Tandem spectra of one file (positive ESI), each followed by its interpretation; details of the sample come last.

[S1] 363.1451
{"peak_list": [[173.0963,29,"C12H13O+"],[185.0964,24,"C13H13O+"],[197.0966,25,"C14H13O+"],[199.1117,23,"C14H15O+"],[201.0912,27,"C13H13O2+"],[213.0913,33,"C14H13O2+"],[215.1067,34,"C14H15O2+"],[217.0862,26,"C13H13O3+"],[227.1071,28,"C15H15O2+"],[229.0863,31,"C14H13O3+"],[229.1220,28,"C15H17O2+"],[231.1011,25,"C14H15O3+"],[241.0857,24,"C15H13O3+"],[241.1218,28,"C16H17O2+"],[243.1018,41,"C15H15O3+"],[257.0812,24,"C15H13O4+"],[257.1170,37,"C16H17O3+"],[259.0959,29,"C15H15O4+"],[271.0963,26,"C16H15O4+"],[285.1110,39],[287.1270,32,"C17H19O4+"],[303.1236,38,"C17H19O5+"],[304.1169,27],[317.1370,36],[332.1128,31],[345.1314,27],[361.2203,30],[363.1451,100,"C19H23O7+ precursor"]]}
ID: C19H23O7+; most likely C19H22O7 as [M+H]+. No structure assigned. (p = 0.91). Retention 5.4 min.

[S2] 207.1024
{"peak_list": [[91.0547,5,"C7H7+"],[93.0704,5,"C7H9+"],[99.0445,5,"C5H7O2+"],[105.0703,7,"C8H9+"],[119.0858,13,"C9H11+"],[121.0650,10,"C8H9O+"],[123.0807,6,"C8H11O+"],[131.0856,7,"C10H11+"],[133.1013,6,"C10H13+"],[135.0804,6,"C9H11O+"],[145.0648,5,"C10H9O+"],[145.1012,16,"C11H13+"],[147.0805,21,"C10H11O+"],[147.1169,6],[149.0598,100,"C9H9O2+"],[149.0962,16,"C10H13O+"],[150.0631,9],[161.0961,10,"C11H13O+"],[163.0754,6,"C10H11O2+"],[163.1118,15,"C11H15O+"],[165.0911,11,"C10H13O2+"],[179.0705,6,"C10H11O3+"],[179.1069,5,"C11H15O2+"],[189.0911,13,"C12H13O2+"],[191.1068,11],[205.0863,13],[205.1226,20],[207.1017,52,"C12H15O3+ precursor"]]}
ID: The ion is C12H15O3+. (p = 1.00). Retention 5.4 min.

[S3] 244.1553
{"peak_list": [[109.0651,20,"C7H9O+"],[121.1014,11,"C9H13+"],[123.0807,11,"C8H11O+"],[143.0857,9,"C11H11+"],[145.1013,13,"C11H13+"],[157.1013,12],[163.1118,16,"C11H15O+"],[169.0859,64,"C9H13O3+"],[171.0805,11],[171.1169,11],[173.0962,12,"C12H13O+"],[181.1223,9,"C11H17O2+"],[183.0806,15],[183.1018,10,"C10H15O3+"],[183.1169,12],[185.0600,9],[185.0962,20],[191.1067,24,"C12H15O2+"],[197.0962,10],[199.0756,9],[199.1118,13],[201.0911,9],[209.1173,100,"C12H17O3+"],[210.1208,14],[215.1067,12],[217.0861,9],[217.1224,8],[227.1278,55,"C12H19O4+"]]}
ID: C12H22NO4+; most likely C12H18O4 as [M+NH4]+. No structure assigned. (p = 1.00). Retention 5.4 min.

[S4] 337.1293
{"peak_list": [[159.0806,27,"C11H11O+"],[173.0963,39,"C12H13O+"],[175.0756,29,"C11H11O2+"],[187.0755,28,"C12H11O2+"],[187.1119,31,"C13H15O+"],[189.0912,35,"C12H13O2+"],[201.0912,38,"C13H13O2+"],[203.0705,32,"C12H11O3+"],[203.1069,34,"C13H15O2+"],[215.1069,43,"C14H15O2+"],[217.0862,48,"C13H13O3+"],[217.1225,30,"C14H17O2+"],[219.1019,30,"C13H15O3+"],[231.1019,53,"C14H15O3+"],[233.1172,29,"C14H17O3+"],[245.0809,38,"C14H13O4+"],[259.0962,42,"C15H15O4+"],[261.1117,31,"C15H17O4+"],[275.1270,33,"C16H19O4+"],[277.1067,43,"C15H17O5+"],[291.1219,35,"C16H19O5+"],[304.1176,34],[305.1014,30,"C16H17O6+"],[306.1337,31],[319.1162,33],[335.1482,34],[335.2010,28],[337.1270,100,"C17H21O7+ precursor"]]}
ID: The ion is C17H21O7+. (p = 1.00). Retention 5.5 min.

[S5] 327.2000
{"peak_list": [[95.0861,10,"C7H11+"],[97.0112,13,"C5H5S+"],[107.0858,12,"C8H11+"],[109.1015,10,"C8H13+"],[111.0267,15,"C6H7S+"],[119.0857,10,"C9H11+"],[123.1170,12,"C9H15+"],[131.0856,12,"C10H11+"],[141.0369,32,"C7H9OS+"],[145.1013,16,"C11H13+"],[171.0475,15,"C8H11O2S+"],[173.0634,16,"C8H13O2S+"],[205.1226,10,"C13H17O2+"],[235.1520,12,"C15H23S+"],[236.0914,10],[239.1073,13],[241.1251,15,"C13H21O2S+"],[249.1120,12],[253.1222,10],[267.1018,16],[267.1360,10],[277.1620,18,"C17H25OS+"],[283.1328,10],[295.1727,14,"C17H27O2S+"],[296.1131,18],[309.1331,14],[309.1881,38,"C18H29O2S+"],[327.1984,100,"C18H31O3S+ precursor"]]}
ID: The ion is C18H31O3S+. (p = 0.97). Retention 5.5 min.

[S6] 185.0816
{"peak_list": [[97.0653,39,"C6H9O+"],[111.0444,23,"C6H7O2+"],[125.0599,100,"C7H9O2+"],[126.0632,7],[153.0547,48,"C8H9O3+"],[157.0860,8,"C8H13O3+"]]}
ID: The ion is C9H13O4+. (p = 1.00). Retention 5.5 min.

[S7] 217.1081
{"peak_list": [[97.0653,28,"C6H9O+"],[111.0444,21,"C6H7O2+"],[125.0599,100,"C7H9O2+"],[126.0632,6],[143.0704,7,"C7H11O3+"],[143.0856,4],[153.0547,94,"C8H9O3+"],[154.0581,7],[157.0860,27,"C8H13O3+"],[157.1013,6],[159.0804,5],[185.0809,20,"C9H13O4+"],[189.0911,5],[215.1071,5]]}
ID: C10H17O5+; most likely C10H16O5 as [M+H]+. No structure assigned. (p = 0.97). Retention 5.5 min.
Chance of each structure for C10H16O5 [M+H]+: dimethyl 4-oxooctanedioate, COC(=O)CCCC(=O)CCC(=O)OC (0.06) | dimethyl 3-acetylhexanedioate, COC(=O)CCC(CC(=O)OC)C(C)=O (0.04) | something else (0.90)

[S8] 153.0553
{"peak_list": [[97.0653,22,"C6H9O+"],[111.0444,4,"C6H7O2+"],[125.0599,100,"C7H9O2+"],[126.0632,7],[143.0704,5],[153.0547,24,"C8H9O3+ precursor"]]}
ID: The ion is C8H9O3+. (p = 1.00). Retention 5.5 min.

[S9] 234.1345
{"peak_list": [[97.0653,12,"C6H9O+"],[111.0444,10,"C6H7O2+"],[125.0599,59,"C7H9O2+"],[145.1013,4],[153.0547,100,"C8H9O3+"],[154.0580,9],[157.0860,28,"C8H13O3+"],[159.0805,4],[161.0962,4],[173.0963,8],[175.0755,8],[185.0810,72,"C9H13O4+"],[186.0842,6],[189.0911,4]]}
ID: C10H20NO5+; most likely C10H16O5 as [M+NH4]+. No structure assigned. (p = 1.00). Retention 5.5 min.

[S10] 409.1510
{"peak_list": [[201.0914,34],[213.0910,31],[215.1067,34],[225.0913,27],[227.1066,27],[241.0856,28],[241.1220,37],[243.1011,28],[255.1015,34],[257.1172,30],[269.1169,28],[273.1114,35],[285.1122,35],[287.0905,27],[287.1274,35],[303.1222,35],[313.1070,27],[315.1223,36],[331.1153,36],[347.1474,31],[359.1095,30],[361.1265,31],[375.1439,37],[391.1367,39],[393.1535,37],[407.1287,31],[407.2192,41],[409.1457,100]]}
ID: No annotation. Retention 5.6 min.

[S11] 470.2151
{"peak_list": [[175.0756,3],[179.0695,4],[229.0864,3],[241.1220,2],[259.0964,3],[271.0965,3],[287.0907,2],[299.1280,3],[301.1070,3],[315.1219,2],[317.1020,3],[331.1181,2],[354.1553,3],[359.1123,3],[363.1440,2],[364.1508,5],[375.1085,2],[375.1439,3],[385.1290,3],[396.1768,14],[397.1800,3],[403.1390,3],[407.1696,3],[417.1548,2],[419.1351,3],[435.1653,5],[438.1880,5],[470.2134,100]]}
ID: No confident match or formula. Retention 5.6 min.

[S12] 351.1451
{"peak_list": [[145.1013,34,"C11H13+"],[173.0962,41,"C12H13O+"],[175.0754,34,"C11H11O2+"],[185.0963,33,"C13H13O+"],[187.0757,31,"C12H11O2+"],[189.0914,36,"C12H13O2+"],[201.0911,44,"C13H13O2+"],[203.1067,35,"C13H15O2+"],[213.0911,36,"C14H13O2+"],[215.1069,37,"C14H15O2+"],[217.0862,44,"C13H13O3+"],[219.1013,32,"C13H15O3+"],[227.1069,36,"C15H15O2+"],[229.1225,34,"C15H17O2+"],[231.1018,47,"C14H15O3+"],[245.1174,39,"C15H17O3+"],[259.0959,34,"C15H15O4+"],[260.0912,41,"C11H16O7+•"],[273.1119,49,"C16H17O4+"],[291.1206,40],[292.1168,34],[318.1331,37],[320.1132,37],[333.1320,45,"C18H21O6+"],[334.1284,34],[349.1248,36],[349.2156,41],[351.1431,100,"C18H23O7+ precursor"]]}
ID: The ion is C18H23O7+. (p = 1.00). Retention 5.6 min.

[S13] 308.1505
{"peak_list": [[59.0499,13,"C3H7O+"],[150.0914,23,"C9H12NO+"],[159.0806,9,"C11H11O+"],[161.0961,9,"C11H13O+"],[173.0962,11,"C12H13O+"],[175.0754,11,"C11H11O2+"],[177.0910,8,"C11H13O2+"],[187.0755,11,"C12H11O2+"],[189.0912,12,"C12H13O2+"],[190.0864,96,"C11H12NO2+"],[191.0899,11],[201.0911,9,"C13H13O2+"],[203.1068,11,"C13H15O2+"],[205.0862,8,"C12H13O3+"],[217.0866,9,"C13H13O3+"],[219.1019,10,"C13H15O3+"],[229.0865,9,"C14H13O3+"],[230.1178,11,"C14H16NO2+"],[231.1017,12,"C14H15O3+"],[234.1126,8,"C13H16NO3+"],[247.0967,14,"C14H15O4+"],[247.1324,8,"C15H19O3+"],[248.1278,8,"C14H18NO3+"],[249.1119,10,"C14H17O4+"],[258.1125,73,"C15H16NO3+"],[259.1169,10],[276.1230,30,"C15H18NO4+"],[308.1492,100,"C16H22NO5+ precursor"]]}
ID: The ion is C16H22NO5+. (p = 1.00). Retention 5.6 min.

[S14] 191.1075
{"peak_list": [[72.0451,20],[91.0547,7,"C7H7+"],[105.0703,10,"C8H9+"],[117.0702,8,"C9H9+"],[119.0858,8,"C9H11+"],[121.0651,6,"C8H9O+"],[129.0701,6,"C10H9+"],[131.0856,23,"C10H11+"],[133.0649,8,"C9H9O+"],[133.1013,8,"C10H13+"],[135.0805,7,"C9H11O+"],[145.0649,8,"C10H9O+"],[145.1012,25,"C11H13+"],[147.0805,10,"C10H11O+"],[149.0233,9],[149.0598,6,"C9H9O2+"],[149.0962,8,"C10H13O+"],[155.0855,27,"C12H11+"],[161.0598,5,"C10H9O2+"],[161.0960,8,"C11H13O+"],[163.0753,13,"C10H11O2+"],[163.1118,12,"C11H15O+"],[173.0599,10],[173.0962,41,"C12H13O+"],[189.0551,5],[189.0912,23],[189.1276,10],[191.1066,100,"C12H15O2+ precursor"]]}
ID: The ion is C12H15O2+. (p = 1.00). Retention 5.7 min.

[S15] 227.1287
{"peak_list": [[107.0495,12,"C7H7O+"],[121.0650,7,"C8H9O+"],[121.1014,9,"C9H13+"],[123.0807,8,"C8H11O+"],[131.0857,7,"C10H11+"],[134.0732,7],[145.1013,14,"C11H13+"],[155.0856,21,"C12H11+"],[163.1118,9,"C11H15O+"],[167.0704,20,"C9H11O3+"],[167.1068,11,"C10H15O2+"],[169.1013,11],[171.0805,8],[173.0962,36,"C12H13O+"],[181.1011,8],[183.1169,11],[185.0964,9],[190.1357,9],[191.1067,100,"C12H15O2+"],[192.1100,11],[193.0860,9,"C11H13O3+"],[199.0755,12],[199.1118,18],[201.0911,9],[209.1173,30,"C12H17O3+"],[225.0912,8],[225.1279,14],[227.1281,30,"C12H19O4+ precursor"]]}
ID: The ion is C12H19O4+. (p = 0.99). Retention 5.7 min.

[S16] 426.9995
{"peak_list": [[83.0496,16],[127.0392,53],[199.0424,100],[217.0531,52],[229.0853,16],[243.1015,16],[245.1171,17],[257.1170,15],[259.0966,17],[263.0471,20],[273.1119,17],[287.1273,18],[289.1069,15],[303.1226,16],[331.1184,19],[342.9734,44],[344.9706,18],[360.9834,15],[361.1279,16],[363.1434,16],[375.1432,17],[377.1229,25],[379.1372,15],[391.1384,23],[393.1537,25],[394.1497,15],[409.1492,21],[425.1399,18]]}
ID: Not annotated. Retention 5.7 min.

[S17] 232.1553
{"peak_list": [[99.0445,21,"C5H7O2+"],[119.0858,12,"C9H11+"],[131.0857,9,"C10H11+"],[137.0962,37,"C9H13O+"],[143.0857,12,"C11H11+"],[145.0650,7],[145.1013,12],[153.0911,26,"C9H13O2+"],[157.1013,10],[159.0806,13],[159.1170,12],[165.0911,100,"C10H13O2+"],[166.0945,10],[171.0806,17],[171.1170,14],[173.0599,12],[173.0963,23],[181.0861,8],[183.1018,35,"C10H15O3+"],[185.0962,11],[187.0755,8],[187.1118,11],[189.0911,13],[197.1174,26,"C11H17O3+"],[199.0755,8],[203.0704,8],[203.1067,13],[205.0861,9]]}
ID: C11H22NO4+; most likely C11H18O4 as [M+NH4]+. No structure assigned. (p = 0.99). Retention 5.7 min.

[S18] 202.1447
{"peak_list": [[83.0862,7,"C6H11+"],[97.1017,25,"C7H13+"],[107.0860,19,"C8H11+"],[123.0807,10,"C8H11O+"],[124.1123,5,"C8H14N+"],[125.0964,42,"C8H13O+"],[135.0806,20,"C9H11O+"],[142.1228,12,"C8H16NO+"],[143.0857,6],[145.1014,4],[151.0755,7],[152.1071,17,"C9H14NO+"],[153.0911,21,"C9H13O2+"],[157.1014,6],[159.0807,4],[170.1177,100,"C9H16NO2+"],[171.1211,8],[173.0963,8],[175.0756,6],[175.1119,4],[183.1017,6]]}
ID: C10H20NO3+; most likely C10H19NO3 as [M+H]+. No structure assigned. Class: Fatty Acyls. (p = 0.96). Retention 5.7 min.
Chance of each structure for C10H19NO3 [M+H]+: methyl 9-amino-9-oxononanoate, COC(=O)CCCCCCCC(N)=O (0.42) | 10-amino-10-oxodecanoic acid, NC(=O)CCCCCCCCC(=O)O (0.03) | 8-amino-3,6-dimethyl-8-oxooctanoic acid, CC(CCC(C)CC(=O)O)CC(N)=O (0.03) | something else (0.52)

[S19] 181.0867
{"peak_list": [[93.0704,29,"C7H9+"],[95.0860,17,"C7H11+"],[98.9846,33],[99.0445,32,"C5H7O2+"],[105.0703,23,"C8H9+"],[107.0859,28,"C8H11+"],[109.0652,15,"C7H9O+"],[113.9640,17],[119.0858,26,"C9H11+"],[121.0651,39,"C8H9O+"],[121.1014,50],[123.0807,82,"C8H11O+"],[125.0963,25,"C8H13O+"],[127.0157,22],[133.1013,21],[135.0806,28,"C9H11O+"],[137.0962,28,"C9H13O+"],[149.0598,20,"C9H9O2+"],[151.0755,30,"C9H11O2+"],[153.0911,33,"C9H13O2+"],[163.0755,17,"C10H11O2+"],[163.1118,32],[164.0706,17],[165.0911,31],[179.0708,20],[179.0858,15],[179.1068,30],[181.0861,100,"C10H13O3+ precursor"]]}
ID: Level 4: C10H13O3+. Retention 5.7 min.

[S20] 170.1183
{"peak_list": [[55.0550,23,"C4H7+"],[67.0549,22,"C5H7+"],[69.0342,9,"C4H5O+"],[79.0549,28,"C6H7+"],[81.0705,18,"C6H9+"],[83.0861,53,"C6H11+"],[86.0606,10,"C4H8NO+"],[91.0548,8,"C7H7+"],[93.0704,23,"C7H9+"],[97.1017,88,"C7H13+"],[100.1126,9,"C6H14N+"],[107.0860,84,"C8H11+"],[109.0652,34,"C7H9O+"],[109.1016,12,"C8H13+"],[111.0444,9,"C6H7O2+"],[111.0808,9,"C7H11O+"],[123.0807,21,"C8H11O+"],[124.1123,50,"C8H14N+"],[125.0963,100,"C8H13O+"],[135.0806,48,"C9H11O+"],[141.0700,8],[142.1228,43,"C8H16NO+"],[143.0857,15],[151.0755,12],[152.1071,44,"C9H14NO+"],[153.0911,28,"C9H13O2+"],[156.0937,8],[170.1176,80,"C9H16NO2+ precursor"]]}
ID: The ion is C9H16NO2+. Possibly formed in the source. (p = 1.00). Retention 5.7 min.

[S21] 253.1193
{"peak_list": [[135.0806,1,"C9H11O+"],[147.0553,2,"C8H7N2O+"],[147.0806,1,"C10H11O+"],[149.0962,1,"C10H13O+"],[151.0757,1,"C9H11O2+"],[161.0710,15,"C9H9N2O+"],[162.0741,1],[163.0754,1],[165.0911,1,"C10H13O2+"],[175.0755,2,"C11H11O2+"],[177.0912,2,"C11H13O2+"],[179.0704,2,"C10H11O3+"],[189.0659,4,"C10H9N2O2+"],[191.1067,2],[193.0861,4,"C11H13O3+"],[193.0974,7,"C10H13N2O2+"],[194.0451,1,"C9H8NO4+"],[194.1053,5,"C10H14N2O2+•"],[195.1011,1,"C11H15O3+"],[207.1016,2],[221.0809,2],[221.0920,12,"C11H13N2O3+"],[222.0400,2],[222.0954,1],[225.0912,1],[251.1067,1],[251.1274,1],[253.1185,100,"C12H17N2O4+ precursor"]]}
ID: C12H17N2O4+; most likely C12H16N2O4 as [M+H]+. No structure assigned. (p = 0.90). Retention 5.7 min.
Chance of each structure for C12H16N2O4 [M+H]+: methyl 3-[5-(3-methoxy-3-oxopropyl)pyrazin-2-yl]propanoate, COC(=O)CCc1cnc(CCC(=O)OC)cn1 (0.10) | something else (0.90)

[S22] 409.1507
{"peak_list": [[201.0915,27,"C13H13O2+"],[215.1071,26,"C14H15O2+"],[217.0860,22,"C13H13O3+"],[227.1064,22,"C15H15O2+"],[229.0864,22,"C14H13O3+"],[241.1219,24,"C16H17O2+"],[243.1018,24,"C15H15O3+"],[255.1011,23,"C16H15O3+"],[269.1175,22,"C17H17O3+"],[271.0962,29,"C16H15O4+"],[285.1116,31,"C17H17O4+"],[287.1272,34,"C17H19O4+"],[299.1276,21,"C18H19O4+"],[303.1221,23,"C17H19O5+"],[315.1226,29,"C18H19O5+"],[331.1170,40,"C18H19O6+"],[347.1475,21],[349.1244,23],[375.1415,26],[376.1379,24],[377.1242,22,"C19H21O8+"],[391.1360,33],[391.1763,23],[393.1541,22],[407.1317,27],[407.1696,26],[407.2180,29],[409.1482,100,"C20H25O9+ precursor"]]}
ID: C20H25O9+; most likely C20H24O9 as [M+H]+. No structure assigned. (p = 0.94). Retention 5.8 min.

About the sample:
Listed for the study as a whole: Synechococcus, environmental samples
MS platform: Q Exactive HF-X
Preparation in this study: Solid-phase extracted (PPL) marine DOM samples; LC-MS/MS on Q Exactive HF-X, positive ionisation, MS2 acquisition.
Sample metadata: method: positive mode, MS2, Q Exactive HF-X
Dataset: DOM Interlab-LCMS 2021 - lab 18
